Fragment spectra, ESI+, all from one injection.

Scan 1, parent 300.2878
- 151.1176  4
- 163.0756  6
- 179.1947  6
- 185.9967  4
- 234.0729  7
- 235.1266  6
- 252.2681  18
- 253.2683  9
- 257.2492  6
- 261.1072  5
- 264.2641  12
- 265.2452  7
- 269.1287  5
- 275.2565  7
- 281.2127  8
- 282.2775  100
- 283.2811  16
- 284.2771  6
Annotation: Ion formula C18H38NO2+; adduct and structure open. RT 5.3 min.
Assigned peaks: 252.2681 C17H34N+ (loss of CH4O2) | 264.2641 C18H34N+ (loss of 2 H2O) | 282.2775 C18H36NO+ (loss of H2O)

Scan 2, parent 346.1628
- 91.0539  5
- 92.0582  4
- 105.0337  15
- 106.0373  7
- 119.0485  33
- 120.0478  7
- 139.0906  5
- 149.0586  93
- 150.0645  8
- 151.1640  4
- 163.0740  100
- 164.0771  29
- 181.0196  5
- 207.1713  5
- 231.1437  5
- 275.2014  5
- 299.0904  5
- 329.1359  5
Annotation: Likely formula C19H20O5 ([M+NH4]+, ion C19H24NO5+). RT 5.7 min.
Ranked candidates for C19H20O5 [M+NH4]+: 2-(2-benzoyloxyethoxy)ethyl 4-methylbenzoate, Cc1ccc(C(=O)OCCOCCOC(=O)c2ccccc2)cc1 (40%) | something else (60%)
Assigned peaks: 91.0539 C7H7+ | 105.0337 C7H5O+ | 119.0485 C8H7O+ | 149.0586 C9H9O2+ | 163.0740 C10H11O2+ | 329.1359 C19H21O5+ (loss of NH3)

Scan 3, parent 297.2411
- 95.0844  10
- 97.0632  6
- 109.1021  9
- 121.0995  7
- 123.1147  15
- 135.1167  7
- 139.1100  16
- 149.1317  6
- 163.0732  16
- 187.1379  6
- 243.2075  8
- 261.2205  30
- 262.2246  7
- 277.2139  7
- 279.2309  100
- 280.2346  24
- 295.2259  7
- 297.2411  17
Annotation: Ion formula C18H33O3+; adduct and structure open. RT 5.3 min.
Assigned peaks: 95.0844 C7H11+ | 97.0632 C6H9O+ | 109.1021 C8H13+ | 121.0995 C9H13+ | 123.1147 C9H15+ | 135.1167 C10H15+ | 139.1100 C9H15O+ | 149.1317 C11H17+ | 243.2075 C18H27+ (loss of 3 H2O) | 261.2205 C18H29O+ (loss of 2 H2O) | 279.2309 C18H31O2+ (loss of H2O) | 297.2411 C18H33O3+ (precursor)

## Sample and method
Species: Homo sapiens
MS platform: maXis
Material: skin swab
Data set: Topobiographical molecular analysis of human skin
